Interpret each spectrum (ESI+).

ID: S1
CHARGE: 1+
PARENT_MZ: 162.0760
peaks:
56.0513, 0.123
58.0676, 0.166
59.0747, 0.108
84.0456, 0.631 (C4H6NO+ (C2H6O3 lost))
102.0919, 1.000
116.0704, 0.352 (C5H10NO2+ (CH2O2 lost))
120.9672, 0.206
130.0493, 0.286 (C5H8NO3+ (CH4O lost))
145.0506, 0.147 (C6H9O4+ (NH3 lost))
162.0765, 0.579 (C6H12NO4+ precursor)
//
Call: Ion C6H12NO4+, likely [M+H]+ of C6H11NO4; structure open. Confidence 0.98. It comes off at 0.4 min.
Candidates for C6H11NO4 [M+H]+, with the chance of each: Glutamic acid gamma methyl ester, COC(=O)CCC(N)C(=O)O (24%); something else (76%)

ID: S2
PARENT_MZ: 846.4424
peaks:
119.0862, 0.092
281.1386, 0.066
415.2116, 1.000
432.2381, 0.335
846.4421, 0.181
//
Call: No confident match or formula. It comes off at 0.8 min.

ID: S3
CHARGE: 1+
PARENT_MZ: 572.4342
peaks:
89.0607, 0.019 (C4H9O2+)
133.0840, 0.037
177.1110, 0.028 (C8H17O4+)
185.1845, 0.013
265.1635, 0.017 (C12H25O6+)
273.2422, 0.011 (C16H33O3+)
274.2773, 0.017
415.2543, 0.100 (C18H39O10+)
555.4124, 0.158 (C28H59O10+ (NH3 lost))
572.4355, 1.000 (C28H62NO10+ precursor)
//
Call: Ion C28H62NO10+, likely [M+NH4]+ of C28H58O10; structure open. Confidence 0.95. It comes off at 1.1 min.
Candidates for C28H58O10 [M+NH4]+, with the chance of each: CCCCCCCCCCOCCOCCOCCOCCOCCOCCOCCOCCOCCO (52%); CC(C)CCCCCCCOCCOCCOCCOCCOCCOCCOCCOCCOCCO (6%); something else (42%)

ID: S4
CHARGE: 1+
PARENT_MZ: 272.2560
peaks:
87.0479, 0.098
135.1142, 0.058
191.0973, 0.062
212.2357, 0.332 (C14H30N+ (C2H4O2 lost))
219.2196, 0.063
237.2229, 0.068 (C16H29O+ (H2O + NH3 lost))
254.2477, 0.921 (C16H32NO+ (H2O lost))
255.1576, 0.091
255.2333, 0.259 (C16H31O2+ (NH3 lost))
272.2583, 1.000 (C16H34NO2+ precursor)
//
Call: Ion C16H34NO2+, likely [M+H]+ of C16H33NO2; structure open. Confidence 0.92. It comes off at 1.1 min.

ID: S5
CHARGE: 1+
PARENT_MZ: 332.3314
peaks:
58.0675, 0.016
91.0550, 0.083 (C7H7+)
115.0544, 0.017
117.0702, 0.170 (C9H9+)
193.1013, 0.005
195.1153, 0.012
240.2681, 0.146 (C16H34N+ (C7H8 lost))
315.1753, 0.164
332.3315, 1.000 (C23H42N+ precursor)
//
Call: Benzyl-dimethyl-tetradecylammonium, CCCCCCCCCCCCCC[N+](C)(C)Cc1ccccc1 or a close isomer (C23H42N, [M]+). Likely class: Benzene and substituted derivatives. Confidence 0.91. It comes off at 1.5 min.
Candidates for C23H42N [M]+, with the chance of each: Benzyl-dimethyl-tetradecylammonium, CCCCCCCCCCCCCC[N+](C)(C)Cc1ccccc1 (91%); something else (9%)

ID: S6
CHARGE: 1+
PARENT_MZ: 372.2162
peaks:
119.0846, 0.048 (C9H11+)
133.0646, 0.452 (C9H9O+)
144.0921, 0.057
159.1158, 1.000 (C12H15+)
205.1237, 0.084 (C13H17O2+)
309.1856, 0.171 (C21H25O2+ (CH5NO2 lost))
355.1085, 0.067
355.1901, 0.277 (C22H27O4+ (NH3 lost))
372.2178, 0.348 (C22H30NO4+ precursor)
//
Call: Ion C22H30NO4+, likely [M+NH4]+ of C22H26O4; structure open. Confidence 0.94. It comes off at 1.6 min.

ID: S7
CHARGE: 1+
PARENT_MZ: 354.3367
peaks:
83.0864, 0.026 (C6H11+)
95.0859, 0.035 (C7H11+)
97.1014, 0.029 (C7H13+)
301.2909, 0.038 (C22H37+ (2 H2O + NH3 lost))
309.3179, 0.042
319.2977, 0.150 (C22H39O+ (H2O + NH3 lost))
336.3270, 0.091 (C22H42NO+ (H2O lost))
337.1805, 0.028
337.3089, 0.232 (C22H41O2+ (NH3 lost))
354.3360, 1.000 (C22H44NO2+ precursor)
//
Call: Ion formula C22H44NO2+; adduct and structure open. Confidence 1.00. It comes off at 2.5 min.

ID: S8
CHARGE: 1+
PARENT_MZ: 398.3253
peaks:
119.0874, 0.164
121.1021, 0.108 (C9H13+)
173.1351, 0.108
205.1968, 0.108
261.2548, 0.130
271.2416, 0.599 (C20H31+)
289.2542, 1.000 (C20H33O+)
363.2882, 0.239 (C23H39O3+ (H2O + NH3 lost))
381.2981, 0.977 (C23H41O4+ (NH3 lost))
398.3250, 0.693 (C23H44NO4+ precursor)
//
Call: Ion formula C23H44NO4+; adduct and structure open. Likely class: Glycerolipids. Confidence 1.00. It comes off at 2.8 min.

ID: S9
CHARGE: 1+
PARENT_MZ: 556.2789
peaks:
159.0797, 0.154 (C11H11O+)
223.0622, 0.057
355.0688, 0.075
357.0686, 0.205 (C12H16NNaO10+•)
371.1011, 0.096
372.1011, 0.081 (C12H19N3NaO9+)
373.0989, 0.317 (C13H20NNaO10+•)
483.1932, 0.097 (C20H32N2NaO10+ (C4H11N lost))
539.2555, 1.000 (C24H40N2NaO10+ (NH3 lost))
556.2792, 0.161 (C24H43N3NaO10+ precursor)
//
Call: Ion C24H43N3NaO10+; neutral C24H43N3O10, RDBE 5; structure open. It comes off at 2.9 min.

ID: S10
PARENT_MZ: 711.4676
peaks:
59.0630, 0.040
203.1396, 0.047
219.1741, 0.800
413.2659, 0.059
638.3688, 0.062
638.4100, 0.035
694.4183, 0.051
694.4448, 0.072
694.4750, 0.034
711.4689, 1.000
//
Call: Unassigned. It comes off at 3.6 min.

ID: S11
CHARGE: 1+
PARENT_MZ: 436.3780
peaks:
149.0223, 0.390
167.0331, 0.076
279.1541, 0.079
355.3394, 0.047
365.3198, 0.422 (C27H41+ (H9NO3 lost))
377.1325, 0.088
383.3311, 0.797 (C27H43O+ (2 H2O + NH3 lost))
391.2822, 0.503
401.3416, 0.731 (C27H45O2+ (H2O + NH3 lost))
419.3546, 1.000 (C27H47O3+ (NH3 lost))
//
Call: Level 3: C27H46O3 | [M+NH4]+ | cholestan-6-oxo-3,5-diol (LMST01010126) or isomer | CC(C)CCCC(C)C1CCC2C3CC(=O)C4(O)CC(O)CCC4(C)C3CCC12C. It comes off at 3.6 min.

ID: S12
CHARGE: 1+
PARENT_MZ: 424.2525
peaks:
71.0891, 0.045
108.9781, 0.055 (C2H5OS2+)
136.9717, 0.620 (C3H5O2S2+)
164.9664, 0.444 (C4H5O3S2+)
182.9765, 0.792
239.1499, 0.104
295.1035, 0.392 (C12H23O4S2+)
323.2224, 0.074
407.2286, 1.000 (C20H39O4S2+ (NH3 lost))
407.3336, 0.175
//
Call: Ion C20H42NO4S2+, likely [M+NH4]+ of C20H38O4S2; structure open. Confidence 0.95. It comes off at 4.0 min.
Candidates for C20H38O4S2 [M+NH4]+, with the chance of each: CCCCC(CC)COC(=O)CSSCC(=O)OCC(CC)CCCC (29%); CC(C)CCCCCOC(=O)CSSCC(=O)OCCCCCC(C)C (14%); octyl 2-[(2-octoxy-2-oxoethyl)disulfanyl]acetate, CCCCCCCCOC(=O)CSSCC(=O)OCCCCCCCC (7%); CCCCC(C)CCOC(=O)CSSCC(=O)OCCC(C)CCCC (4%); CC(C)CCC(C)COC(=O)CSSCC(=O)OCC(C)CCC(C)C (3%); something else (43%)

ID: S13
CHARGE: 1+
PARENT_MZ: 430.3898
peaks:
98.0965, 0.008 (C6H12N+)
116.1071, 0.005 (C6H14NO+)
156.1378, 0.028 (C9H18NO+)
174.1481, 0.102 (C9H20NO2+)
297.2783, 0.103 (C19H37O2+)
395.3517, 0.014 (C25H47O3+ (H2O + NH3 lost))
412.3746, 0.008
413.3614, 0.017 (C25H49O4+ (NH3 lost))
430.3879, 1.000 (C25H52NO4+ precursor)
//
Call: Ion C25H52NO4+, likely [M+H]+ of C25H51NO4; structure open. Likely class: Fatty Acyls. Confidence 0.98. It comes off at 4.1 min.
Candidates for C25H51NO4 [M+H]+, with the chance of each: CCCCCCCCCCCCCCCC(=O)OC(C)CN(CC(C)O)CC(C)O (in silico) (17%); something else (83%)

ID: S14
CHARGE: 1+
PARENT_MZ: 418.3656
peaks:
365.3215, 0.054 (C27H41+ (2 H2O + NH3 lost))
383.3311, 0.239 (C27H43O+ (H2O + NH3 lost))
401.3409, 1.000 (C27H45O2+ (NH3 lost))
418.3682, 0.168 (C27H48NO2+ precursor)
//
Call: Ion formula C27H48NO2+; adduct and structure open. Likely class: Steroids and steroid derivatives. Confidence 1.00. It comes off at 4.2 min.

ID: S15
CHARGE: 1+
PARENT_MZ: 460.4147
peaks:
121.1014, 0.173 (C9H13+)
123.1175, 0.144 (C9H15+)
135.1171, 0.280 (C10H15+)
149.1329, 0.188 (C11H17+)
177.1670, 0.133
191.1817, 0.303
231.2094, 0.158 (C17H27+)
383.3156, 0.448
425.3773, 0.706 (C30H49O+ (H2O + NH3 lost))
460.4147, 1.000 (C30H54NO2+ precursor)
//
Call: Ion C30H54NO2+, likely [M+NH4]+ of C30H50O2; structure open. Confidence 0.95. It comes off at 4.7 min.
Candidates for C30H50O2 [M+NH4]+, with the chance of each: diepoxysqualene, CC(=CCCC=C(C)CCC=C(C)CCC1OC1(C)C)CCC=C(C)CCC1OC1(C)C (15%); alpha-Onocerin, C=C1CCC2C(C)(C)C(O)CCC2(C)C1CCC1C(=C)CCC2C(C)(C)C(O)CCC12C (6%); Lup-20(29)-ene-2alpha,3beta-diol, C=C(C)C1CCC2(C)CCC3(C)C(CCC4C5(C)CC(O)C(O)C(C)(C)C5CCC43C)C12 (4%); 29-Hydroxyfriedelan-3-one, CC1C(=O)CCC2C1(C)CCC1C2(C)CCC2(C)C3CC(C)(CO)CCC3(C)CCC12C (3%); something else (72%)

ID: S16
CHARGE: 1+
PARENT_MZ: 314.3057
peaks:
91.0550, 0.077 (C7H7+)
135.1163, 0.077 (C10H15+)
149.0237, 0.070
150.0263, 0.054
247.2417, 0.245 (C18H31+ (CH9NO2 lost))
265.2524, 0.277 (C18H33O+ (CH7NO lost))
279.2336, 0.086
297.2405, 0.057
297.2776, 0.670 (C19H37O2+ (NH3 lost))
314.3056, 1.000 (C19H40NO2+ precursor)
//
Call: Ion formula C19H40NO2+; adduct and structure open. Confidence 1.00. It comes off at 4.8 min.

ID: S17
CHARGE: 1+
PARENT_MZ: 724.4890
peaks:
146.9816, 0.008 (C2H5NaO4P+)
184.0718, 0.025
519.4345, 0.014
541.4188, 0.110
665.4070, 0.103
683.2074, 0.007
706.6255, 0.008
707.4112, 0.010
707.4826, 0.005
724.4857, 1.000 (C38H72NNaO8P+ precursor)
//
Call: [M+Na]+ of PC 30:2, C38H72NO8P. Confidence 0.95. It comes off at 5.0 min.

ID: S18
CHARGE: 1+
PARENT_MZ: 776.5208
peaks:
184.0743, 1.000
185.0780, 0.061
493.3901, 0.039
601.5143, 0.181
602.3832, 0.048 (C31H57NO8P+)
675.5441, 0.100
697.5286, 0.104
717.4229, 0.053
758.5639, 0.358
774.0958, 0.081
//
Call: [M+H]+ of PC 36:7, C44H74NO8P (rule-based lipid annotation). Sum composition; the individual chains are not resolved. It comes off at 5.1 min.

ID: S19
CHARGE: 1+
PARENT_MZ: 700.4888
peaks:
146.9812, 0.027 (C2H5NaO4P+)
184.0721, 0.015
413.2034, 0.007 (C19H35NaO6P+)
495.4427, 0.042 (C31H59O4+)
517.4208, 0.105 (C31H58NaO4+)
559.4780, 0.007
641.4164, 0.166 (C33H63NaO8P+ (C3H9N lost))
700.4914, 1.000 (C36H72NNaO8P+ precursor)
//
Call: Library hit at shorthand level: PC 28:0 | C36H72NO8P | [M+Na]+. Sum composition; the individual chains are not resolved. It comes off at 5.1 min.

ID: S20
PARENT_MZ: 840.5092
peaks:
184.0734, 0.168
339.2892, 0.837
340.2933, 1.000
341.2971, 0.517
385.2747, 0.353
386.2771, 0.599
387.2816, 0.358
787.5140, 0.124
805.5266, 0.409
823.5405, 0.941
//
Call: Not annotated. It comes off at 5.2 min.

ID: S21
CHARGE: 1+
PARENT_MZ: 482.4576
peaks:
224.2355, 0.049
236.2350, 0.406
252.2706, 0.041
254.2489, 0.044 (C16H32NO+)
264.2687, 0.460 (C18H34N+)
282.2780, 0.078 (C18H36NO+)
446.4362, 0.125 (C30H56NO+ (2 H2O lost))
464.4468, 1.000 (C30H58NO2+ (H2O lost))
465.3896, 0.078
482.4583, 0.239 (C30H60NO3+ precursor)
//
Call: Lipid: Cer 30:1;O2 (C30H59NO3, [M+H]+). It comes off at 5.5 min.

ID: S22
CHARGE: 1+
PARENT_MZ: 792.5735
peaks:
184.0729, 0.281 (C5H15NO4P+)
339.2898, 1.000 (C21H39O3+)
739.5240, 0.039
757.5397, 0.092 (C42H78O9P+ (H2O + NH3 lost))
775.5459, 0.297 (C42H80O10P+ (NH3 lost))
//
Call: Ion formula C42H83NO10P+; adduct and structure open. Confidence 0.98. It comes off at 5.8 min.

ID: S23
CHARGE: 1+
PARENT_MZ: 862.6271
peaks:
184.0757, 0.069 (C12H10NO+)
264.2666, 0.212 (C18H34N+)
502.4950, 0.099 (C34H64NO+)
520.5033, 0.611
677.5557, 1.000 (C38H77O9+)
744.5306, 0.081 (C40H74NO11+)
780.5606, 0.078 (C44H78NO10+ (C2H10O3 lost))
804.5641, 0.074
804.6028, 0.154
844.6107, 0.637 (C46H86NO12+ (H2O lost))
//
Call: Ion C46H88NO13+, likely [M+H]+ of C46H87NO13; structure open. Likely class: Sphingolipids. Confidence 0.95. It comes off at 5.9 min.

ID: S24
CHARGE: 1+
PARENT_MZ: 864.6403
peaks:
184.0712, 0.040
522.5237, 0.474 (C34H68NO2+)
540.5328, 1.000 (C34H70NO3+)
679.5610, 0.075
702.5756, 0.049
723.5129, 0.035
733.5457, 0.040
806.5781, 0.248
846.6110, 0.066
864.6339, 0.911 (C46H90NO13+ precursor)
//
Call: Ion C46H90NO13+, likely [M+H]+ of C46H89NO13; structure open. Confidence 0.91. It comes off at 6.1 min.

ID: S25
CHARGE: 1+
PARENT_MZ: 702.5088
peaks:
184.0717, 0.063
265.2710, 0.036
522.5104, 0.048
561.4842, 1.000 (C36H65O4+)
684.5562, 0.127
684.5841, 0.072
702.5082, 0.926 (C38H73NO8P+ precursor)
//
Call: Precursor ion composition C38H73NO8P+; no structure assigned. It comes off at 6.3 min.

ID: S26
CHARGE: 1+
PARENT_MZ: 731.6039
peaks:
184.0723, 0.373 (C5H15NO4P+)
731.6058, 1.000 (C41H84N2O6P+ precursor)
//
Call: [M+H]+ of SM 36:1;O2, C41H83N2O6P (rule-based lipid annotation). It comes off at 6.3 min.

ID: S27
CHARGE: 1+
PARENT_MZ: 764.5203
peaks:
579.5328, 0.121 (C37H71O4+)
623.5026, 1.000 (C41H67O4+)
764.5225, 0.713 (C43H75NO8P+ precursor)
//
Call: Ion formula C43H75NO8P+; adduct and structure open. Confidence 0.98. It comes off at 6.3 min.

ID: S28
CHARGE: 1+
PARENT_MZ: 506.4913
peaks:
236.2344, 0.019
238.2537, 0.060 (C16H32N+)
250.2526, 0.625 (C17H32N+)
264.2681, 0.069 (C18H34N+)
268.2637, 0.061 (C17H34NO+)
488.4791, 0.118 (C33H62NO+ (H2O lost))
506.4911, 1.000 (C33H64NO2+ precursor)
//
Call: Ion formula C33H64NO2+; adduct and structure open. Likely class: Sphingolipids. Confidence 1.00. It comes off at 6.5 min.

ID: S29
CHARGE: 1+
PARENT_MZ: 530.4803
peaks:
257.2107, 0.301 (C15H29O3+)
285.2417, 0.182 (C17H33O3+)
313.2741, 0.410 (C19H37O3+)
495.4417, 1.000 (C31H59O4+ (H2O + NH3 lost))
513.4539, 0.083 (C31H61O5+ (NH3 lost))
530.4755, 0.227 (C31H64NO5+ precursor)
//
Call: Ion formula probably C31H64NO5+. It comes off at 6.8 min.

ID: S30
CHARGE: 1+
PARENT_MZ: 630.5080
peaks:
285.2424, 0.758 (C17H33O3+)
293.2236, 0.051
309.2412, 0.054 (C19H33O3+)
311.2373, 0.087 (C22H31O+)
361.2671, 0.034
385.2699, 0.130
595.4605, 0.062
595.4866, 0.073
613.4755, 0.174
630.5112, 1.000 (C39H68NO5+ precursor)
//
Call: Ion formula probably C39H68NO5+. It comes off at 6.9 min.

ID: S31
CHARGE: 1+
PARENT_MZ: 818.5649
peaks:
677.5498, 1.000 (C45H73O4+)
760.5852, 0.194
818.5699, 0.915 (C47H81NO8P+ precursor)
//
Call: Ion formula C47H81NO8P+; adduct and structure open. Confidence 0.96. It comes off at 6.9 min.

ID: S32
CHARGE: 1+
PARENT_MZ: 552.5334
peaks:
264.2686, 0.228 (C18H34N+)
266.2845, 0.049 (C18H36N+)
278.2854, 0.496 (C19H36N+)
296.2968, 0.073 (C19H38NO+)
516.5151, 0.094 (C35H66NO+ (2 H2O lost))
534.5251, 1.000 (C35H68NO2+ (H2O lost))
552.5289, 0.288 (C35H70NO3+ precursor)
//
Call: Ion C35H70NO3+, likely [M+H]+ of C35H69NO3; structure open. Likely class: Sphingolipids. Confidence 0.99. It comes off at 7.1 min.

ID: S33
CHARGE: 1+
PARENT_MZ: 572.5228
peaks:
309.2788, 1.000 (C20H37O2+)
415.3427, 0.081 (C24H47O5+)
537.4844, 0.032
555.4989, 0.138 (C34H67O5+ (NH3 lost))
572.5217, 0.624 (C34H70NO5+ precursor)
//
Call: Ion C34H70NO5+, likely [M+NH4]+ of C34H66O5; structure open. Likely class: Fatty Acyls. Confidence 0.99. It comes off at 7.3 min.
Candidates for C34H66O5 [M+NH4]+, with the chance of each: CCCCCCCCC=CCCCCCCCC(=O)OCCOCCOCCOCCCCCCCCCC (in silico) (20%); something else (80%)

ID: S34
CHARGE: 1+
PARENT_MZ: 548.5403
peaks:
224.2363, 0.023 (C15H30N+)
236.2367, 0.231 (C16H30N+)
252.2667, 0.034 (C17H34N+)
254.2486, 0.031 (C16H32NO+)
264.2679, 0.386 (C18H34N+)
282.2806, 0.054 (C18H36NO+)
284.2952, 0.014
518.5218, 0.028
530.5262, 0.088 (C36H68NO+ (H2O lost))
548.5392, 1.000 (C36H70NO2+ precursor)
//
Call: Ion formula C36H70NO2+; adduct and structure open. Confidence 1.00. It comes off at 7.5 min.

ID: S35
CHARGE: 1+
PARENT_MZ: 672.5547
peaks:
293.2298, 0.042
311.2336, 0.075
325.2755, 0.062 (C20H37O3+)
327.2901, 0.546 (C20H39O3+)
349.2780, 0.080 (C25H35N+•)
363.2935, 0.090 (C26H37N+•)
385.2753, 0.155 (C25H37O3+)
637.5247, 0.107
655.5395, 0.165
672.5551, 1.000 (C42H74NO5+ precursor)
//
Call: diacylglycerol; DG 17:0_22:6; C42H70O5; [M+NH4]+. It comes off at 7.7 min.

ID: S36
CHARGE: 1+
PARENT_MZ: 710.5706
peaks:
293.2273, 0.034 (C22H29+)
311.2365, 0.037 (C22H31O+)
365.3039, 0.547 (C23H41O3+)
385.2713, 0.105 (C25H37O3+)
553.3367, 0.018
609.3857, 0.018
665.4603, 0.040
675.5331, 0.095 (C45H71O4+ (H2O + NH3 lost))
693.5404, 0.174 (C45H73O5+ (NH3 lost))
710.5662, 1.000 (C45H76NO5+ precursor)
//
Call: Head-group and chain ions give diacylglycerol: DG 20:2_22:6, C45H72O5, [M+NH4]+. It comes off at 7.7 min.

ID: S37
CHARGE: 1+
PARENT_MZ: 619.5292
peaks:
313.2716, 0.029 (C19H37O3+)
337.2749, 0.044 (C21H37O3+)
339.2896, 0.264 (C21H39O3+)
363.2883, 0.032 (C23H39O3+)
527.4805, 0.084 (C36H63O2+ (C3H8O3 lost))
545.4890, 0.024
601.5169, 0.705 (C39H69O4+ (H2O lost))
619.5275, 1.000 (C39H71O5+ precursor)
//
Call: Ion formula C39H71O5+; adduct and structure open. Confidence 1.00. It comes off at 7.8 min.

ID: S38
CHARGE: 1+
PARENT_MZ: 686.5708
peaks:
295.2414, 0.065 (C22H31+)
313.2522, 0.119 (C22H33O+)
339.2895, 1.000 (C21H39O3+)
363.2904, 0.034
365.3055, 0.042 (C23H41O3+)
387.2890, 0.173 (C25H39O3+)
391.2901, 0.031
651.5350, 0.204 (C43H71O4+ (H2O + NH3 lost))
669.5451, 0.315 (C43H73O5+ (NH3 lost))
686.5716, 0.965 (C43H76NO5+ precursor)
//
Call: diacylglycerol; DG 18:1_22:5; C43H72O5; [M+NH4]+. It comes off at 7.8 min.

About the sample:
Run details: run type: pooled QC; method: positive mode QTOF
Data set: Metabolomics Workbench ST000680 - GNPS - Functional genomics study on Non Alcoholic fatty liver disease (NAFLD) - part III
